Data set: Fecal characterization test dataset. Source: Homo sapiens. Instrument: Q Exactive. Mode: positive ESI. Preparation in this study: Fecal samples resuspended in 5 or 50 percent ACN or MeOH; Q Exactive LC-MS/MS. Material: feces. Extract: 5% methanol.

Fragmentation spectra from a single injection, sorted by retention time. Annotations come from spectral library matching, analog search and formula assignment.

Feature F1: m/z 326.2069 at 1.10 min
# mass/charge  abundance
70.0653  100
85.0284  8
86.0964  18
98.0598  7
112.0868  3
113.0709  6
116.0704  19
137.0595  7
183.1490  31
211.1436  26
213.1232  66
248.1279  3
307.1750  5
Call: Main product ions: 213.1232 C10H17N2O3+, 70.0653 C4H8N+. C16H28N3O4+; most likely C16H27N3O4 as [M+H]+. No structure assigned. Likely class: Polypeptides. (p = 0.98).
Structure candidates for C16H27N3O4 [M+H]+, most likely first: Ile-Pro-Pro, CCC(C)C(N)C(=O)N1CCCC1C(=O)N1CCCC1C(=O)O: 0.56; Leu-Pro-Pro, CC(C)CC(N)C(=O)N1CCCC1C(=O)N1CCCC1C(=O)O: 0.13; other: 0.31

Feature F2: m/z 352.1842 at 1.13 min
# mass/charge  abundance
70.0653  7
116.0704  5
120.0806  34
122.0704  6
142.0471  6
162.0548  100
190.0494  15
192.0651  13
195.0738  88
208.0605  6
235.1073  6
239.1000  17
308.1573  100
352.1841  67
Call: C15H27N3NaO5+; most likely C15H27N3O5 as [M+Na]+. No structure assigned. (p = 0.96)

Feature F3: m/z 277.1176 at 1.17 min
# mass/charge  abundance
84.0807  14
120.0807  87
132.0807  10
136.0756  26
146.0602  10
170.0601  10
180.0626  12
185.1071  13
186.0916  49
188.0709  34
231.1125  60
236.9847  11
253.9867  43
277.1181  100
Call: Composition C14H17N2O4+; not identified further. (p = 1.00).
Structure candidates for C14H18N2O5 [M+H-H2O]+, most likely first: Glutamylphenylalanine, NC(CCC(=O)NC(Cc1ccccc1)C(=O)O)C(=O)O: 0.20; other: 0.80

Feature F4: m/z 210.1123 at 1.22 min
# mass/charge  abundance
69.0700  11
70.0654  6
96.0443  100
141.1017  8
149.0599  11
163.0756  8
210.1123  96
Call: Ion formula probably C11H16NO3+. (p = 0.58).
Structure candidates for C11H15NO3 [M+H]+, most likely first: 6-(4-oxo-1-pyridinyl)hexanoic acid, O=C(O)CCCCCn1ccc(=O)cc1: 0.11; 6-pyridin-3-yloxyhexanoic acid, O=C(O)CCCCCOc1cccnc1: 0.05; other: 0.84

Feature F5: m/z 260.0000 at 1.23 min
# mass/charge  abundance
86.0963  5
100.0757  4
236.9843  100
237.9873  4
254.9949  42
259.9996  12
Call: Not annotated.

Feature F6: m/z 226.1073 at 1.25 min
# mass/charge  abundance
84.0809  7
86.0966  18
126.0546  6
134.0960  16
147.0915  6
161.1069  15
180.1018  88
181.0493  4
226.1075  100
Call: C11H16NO4+; most likely C11H15NO4 as [M+H]+. No structure assigned. (p = 0.94)

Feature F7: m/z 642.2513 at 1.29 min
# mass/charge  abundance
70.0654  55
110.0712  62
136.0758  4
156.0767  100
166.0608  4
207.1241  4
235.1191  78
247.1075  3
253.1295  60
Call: Composition C29H36N7O10+; not identified further. Likely class: Polypeptides. (p = 0.98)

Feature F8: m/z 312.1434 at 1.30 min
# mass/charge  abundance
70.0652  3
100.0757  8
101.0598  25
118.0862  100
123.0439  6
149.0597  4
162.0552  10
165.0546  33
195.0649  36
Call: Fragment formulas: 195.0649 C10H11O4+, 165.0546 C9H9O3+, 162.0552 C9H8NO2+, 118.0862 C5H12NO2+, 101.0598 C5H9O2+, 100.0757 C5H10NO+. Ion formula probably C15H22NO6+. (p = 0.66)

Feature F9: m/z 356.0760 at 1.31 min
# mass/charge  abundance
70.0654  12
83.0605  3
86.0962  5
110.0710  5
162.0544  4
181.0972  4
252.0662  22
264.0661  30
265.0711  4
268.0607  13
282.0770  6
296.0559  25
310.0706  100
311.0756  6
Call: Ion formula probably C18H14NO7+. This ion alone may not settle the call. (p = 0.87)

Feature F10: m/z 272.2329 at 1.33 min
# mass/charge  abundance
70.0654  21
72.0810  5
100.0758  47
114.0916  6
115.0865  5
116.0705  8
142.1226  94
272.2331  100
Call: Fragment formulas: 142.1226 C8H16NO+, 116.0705 C5H10NO2+, 100.0758 C5H10NO+, 70.0654 C4H8N+. Composition C14H30N3O2+; not identified further. (p = 0.97)

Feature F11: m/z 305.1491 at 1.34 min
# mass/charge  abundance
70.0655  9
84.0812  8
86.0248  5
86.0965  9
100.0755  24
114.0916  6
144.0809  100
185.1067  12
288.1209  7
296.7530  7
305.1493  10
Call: C16H21N2O4+; most likely C16H20N2O4 as [M+H]+. No structure assigned. (p = 0.87)

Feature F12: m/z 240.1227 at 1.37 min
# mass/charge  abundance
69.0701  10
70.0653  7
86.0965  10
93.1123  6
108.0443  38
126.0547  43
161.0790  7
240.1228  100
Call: Composition C12H18NO4+; not identified further. (p = 1.00)

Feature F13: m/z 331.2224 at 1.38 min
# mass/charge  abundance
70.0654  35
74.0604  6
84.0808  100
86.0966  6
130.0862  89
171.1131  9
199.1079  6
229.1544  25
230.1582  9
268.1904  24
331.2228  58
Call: C16H31N2O5+; most likely C16H30N2O5 as [M+H]+. No structure assigned. Likely class: Carboxylic acids and derivatives. (p = 0.96)

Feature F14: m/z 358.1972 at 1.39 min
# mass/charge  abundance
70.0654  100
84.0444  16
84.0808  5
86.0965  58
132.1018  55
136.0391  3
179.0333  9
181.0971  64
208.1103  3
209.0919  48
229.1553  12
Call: C16H28N3O6+; most likely C16H27N3O6 as [M+H]+. No structure assigned. Likely class: Carboxylic acids and derivatives. (p = 0.95).
Structure candidates for C16H27N3O6 [M+H]+, most likely first: Pro-Glu-Ile, CCC(C)C(NC(=O)C(CCC(=O)O)NC(=O)C1CCCN1)C(=O)O: 0.12; Glu-Ile-Pro, CCC(C)C(NC(=O)C(N)CCC(=O)O)C(=O)N1CCCC1C(=O)O: 0.03; other: 0.85

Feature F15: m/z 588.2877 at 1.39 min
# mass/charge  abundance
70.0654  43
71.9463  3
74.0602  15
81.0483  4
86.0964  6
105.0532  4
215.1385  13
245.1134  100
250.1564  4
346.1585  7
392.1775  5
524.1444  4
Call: Main product ions: 392.1775 C14H26N5O8+, 245.1134 C10H17N2O5+, 215.1385 C10H19N2O3+, 86.0964 C5H12N+, 74.0602 C3H8NO+, 70.0654 C4H8N+. C25H42N5O11+; most likely C25H41N5O11 as [M+H]+. No structure assigned. (p = 0.99).
Structure candidates for C25H41N5O11 [M+H]+, most likely first: CCC(C)C(NC(=O)C(N)CCC(=O)O)C(=O)NC(C(=O)N1CCCC1C(=O)NC(CCC(=O)O)C(=O)O)C(C)O (in silico): 0.14; CC(C)CC(NC(=O)C(N)CCC(=O)O)C(=O)NC(C(=O)N1CCCC1C(=O)NC(CCC(=O)O)C(=O)O)C(C)O (in silico): 0.04; other: 0.82

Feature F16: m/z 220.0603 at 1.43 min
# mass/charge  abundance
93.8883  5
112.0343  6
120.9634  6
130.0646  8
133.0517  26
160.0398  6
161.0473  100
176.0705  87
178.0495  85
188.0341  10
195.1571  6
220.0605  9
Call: Composition C11H10NO4+; not identified further. (p = 0.99)

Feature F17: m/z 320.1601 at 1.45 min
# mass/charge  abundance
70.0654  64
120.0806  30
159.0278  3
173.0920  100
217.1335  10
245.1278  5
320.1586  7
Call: Fragment formulas: 245.1278 C14H17N2O2+, 217.1335 C13H17N2O+, 173.0920 C7H13N2O3+, 120.0806 C8H10N+, 70.0654 C4H8N+. Composition C16H22N3O4+; not identified further. Likely class: Carboxylic acids and derivatives. (p = 1.00)

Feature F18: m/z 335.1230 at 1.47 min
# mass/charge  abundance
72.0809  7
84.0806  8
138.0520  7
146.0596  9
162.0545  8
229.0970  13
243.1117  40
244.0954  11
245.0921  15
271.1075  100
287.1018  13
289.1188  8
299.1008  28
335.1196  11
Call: Composition C16H19N2O6+; not identified further. (p = 0.99)

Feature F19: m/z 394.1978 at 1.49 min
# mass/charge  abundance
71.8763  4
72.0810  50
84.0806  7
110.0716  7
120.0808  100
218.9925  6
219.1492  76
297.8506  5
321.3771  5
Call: C19H28N3O6+; most likely C19H27N3O6 as [M+H]+. No structure assigned. (p = 0.97).
Structure candidates for C19H27N3O6 [M+H]+, most likely first: Phe-Val-Glu, CC(C)C(NC(=O)C(N)Cc1ccccc1)C(=O)NC(CCC(=O)O)C(=O)O: 0.23; Val-Phe-Glu, CC(C)C(N)C(=O)NC(Cc1ccccc1)C(=O)NC(CCC(=O)O)C(=O)O: 0.05; other: 0.72

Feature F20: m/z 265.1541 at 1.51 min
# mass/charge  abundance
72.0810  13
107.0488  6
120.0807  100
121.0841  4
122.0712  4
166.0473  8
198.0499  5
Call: Putatively Phenylalanylvaline (C14H20N2O3, [M+H]+): c1ccccc1CC(N)C(=O)NC(C(=O)O)C(C)C. Belongs to Carboxylic acids and derivatives.

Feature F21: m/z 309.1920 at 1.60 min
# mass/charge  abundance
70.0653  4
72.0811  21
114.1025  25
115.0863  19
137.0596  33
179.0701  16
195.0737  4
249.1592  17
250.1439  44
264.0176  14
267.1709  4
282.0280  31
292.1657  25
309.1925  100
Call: C15H25N4O3+; most likely C15H24N4O3 as [M+H]+. No structure assigned. (p = 0.95).
Structure candidates for C15H24N4O3 [M+H]+, most likely first: COc1cc(CCC(=O)NCCCCNC(=N)N)ccc1O (in silico): 0.13; COc1ccc(CCC(=O)NCCCCNC(=N)N)cc1O (in silico): 0.07; other: 0.80

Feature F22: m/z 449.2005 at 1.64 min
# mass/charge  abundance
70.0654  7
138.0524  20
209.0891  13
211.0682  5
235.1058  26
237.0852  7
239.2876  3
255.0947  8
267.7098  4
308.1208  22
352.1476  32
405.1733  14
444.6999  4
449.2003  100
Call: C19H30N4NaO7+; most likely C19H30N4O7 as [M+Na]+. No structure assigned. (p = 0.99)

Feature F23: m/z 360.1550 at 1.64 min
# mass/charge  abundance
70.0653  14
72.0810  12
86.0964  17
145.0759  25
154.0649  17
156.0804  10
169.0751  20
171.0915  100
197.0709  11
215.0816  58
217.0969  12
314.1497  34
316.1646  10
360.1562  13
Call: C18H22N3O5+; most likely C18H21N3O5 as [M+H]+. No structure assigned. (p = 0.92).
Structure candidates for C18H21N3O5 [M+H]+, most likely first: CC(C)C(NC(=O)C1Cc2c([nH]c3ccccc23)C(C(=O)O)N1)C(=O)O (in silico): 0.10; other: 0.90

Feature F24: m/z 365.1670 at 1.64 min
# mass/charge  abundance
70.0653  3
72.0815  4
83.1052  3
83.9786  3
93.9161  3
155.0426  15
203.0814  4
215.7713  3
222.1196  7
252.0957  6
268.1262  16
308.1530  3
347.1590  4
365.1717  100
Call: No annotation.

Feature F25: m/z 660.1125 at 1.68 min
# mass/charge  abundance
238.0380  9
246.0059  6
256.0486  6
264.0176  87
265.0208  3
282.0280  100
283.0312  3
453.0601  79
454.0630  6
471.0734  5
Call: Unassigned.

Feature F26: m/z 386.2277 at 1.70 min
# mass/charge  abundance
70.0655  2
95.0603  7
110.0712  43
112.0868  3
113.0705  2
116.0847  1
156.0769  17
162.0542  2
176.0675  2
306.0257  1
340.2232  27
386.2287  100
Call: Assigned ions: 340.2232 C17H30N3O4+, 156.0769 C6H10N3O2+, 110.0712 C5H8N3+, 95.0603 C5H7N2+. Ion formula probably C18H32N3O6+. Likely class: Carboxylic acids and derivatives. (p = 0.89)

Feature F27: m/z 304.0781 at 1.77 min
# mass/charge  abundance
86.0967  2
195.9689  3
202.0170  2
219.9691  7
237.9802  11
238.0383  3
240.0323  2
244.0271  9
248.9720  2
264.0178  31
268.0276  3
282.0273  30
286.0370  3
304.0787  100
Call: Not annotated.

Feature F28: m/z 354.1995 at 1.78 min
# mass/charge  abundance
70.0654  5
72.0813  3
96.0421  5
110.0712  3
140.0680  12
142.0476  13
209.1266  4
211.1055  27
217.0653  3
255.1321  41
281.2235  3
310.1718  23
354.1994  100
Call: C15H29N3NaO5+; most likely C15H29N3O5 as [M+Na]+. No structure assigned. (p = 0.97)

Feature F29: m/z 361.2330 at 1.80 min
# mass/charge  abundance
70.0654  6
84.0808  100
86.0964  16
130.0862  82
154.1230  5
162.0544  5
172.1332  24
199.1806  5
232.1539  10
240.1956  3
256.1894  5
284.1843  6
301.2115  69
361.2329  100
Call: C17H33N2O6+; most likely C17H32N2O6 as [M+H]+. No structure assigned. Likely class: Carboxylic acids and derivatives. (p = 0.94)

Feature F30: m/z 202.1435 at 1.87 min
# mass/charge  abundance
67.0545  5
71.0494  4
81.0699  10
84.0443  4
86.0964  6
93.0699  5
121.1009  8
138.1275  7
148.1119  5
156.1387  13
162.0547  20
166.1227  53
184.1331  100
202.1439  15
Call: C10H20NO3+; most likely C10H19NO3 as [M+H]+. No structure assigned. (p = 0.81).
Structure candidates for C10H19NO3 [M+H]+, most likely first: 10-amino-9-oxodecanoic acid, NCC(=O)CCCCCCCC(=O)O: 0.10; other: 0.90

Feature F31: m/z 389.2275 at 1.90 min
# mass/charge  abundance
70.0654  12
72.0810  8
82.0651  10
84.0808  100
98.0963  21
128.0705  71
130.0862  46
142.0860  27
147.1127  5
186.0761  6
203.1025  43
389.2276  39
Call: Fragments: 203.1025 C8H15N2O4+, 130.0862 C6H12NO2+, 128.0705 C6H10NO2+, 84.0808 C5H10N+. C18H33N2O7+; most likely C18H32N2O7 as [M+H]+. No structure assigned. (p = 0.95)

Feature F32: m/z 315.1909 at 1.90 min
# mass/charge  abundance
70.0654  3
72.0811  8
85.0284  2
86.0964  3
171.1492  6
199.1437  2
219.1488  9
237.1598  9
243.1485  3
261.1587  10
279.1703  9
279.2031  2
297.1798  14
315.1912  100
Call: Composition C15H27N2O5+; not identified further. (p = 0.97)

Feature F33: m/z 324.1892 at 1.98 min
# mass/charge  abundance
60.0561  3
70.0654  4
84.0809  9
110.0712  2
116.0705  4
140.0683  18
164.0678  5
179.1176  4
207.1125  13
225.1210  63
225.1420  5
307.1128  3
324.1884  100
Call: C14H27N3NaO4+; most likely C14H27N3O4 as [M+Na]+. No structure assigned. (p = 0.93).
Structure candidates for C14H27N3O4 [M+Na]+, most likely first: Leu-Ala-Val, CC(C)CC(N)C(=O)NC(C)C(=O)NC(C(=O)O)C(C)C: 0.08; Ile-Ala-Val, CCC(C)C(N)C(=O)NC(C)C(=O)NC(C(=O)O)C(C)C: 0.07; Ala-Leu-Val, CC(C)CC(NC(=O)C(C)N)C(=O)NC(C(=O)O)C(C)C: 0.06; Ala-Ile-Val, CCC(C)C(NC(=O)C(C)N)C(=O)NC(C(=O)O)C(C)C: 0.05; other: 0.74
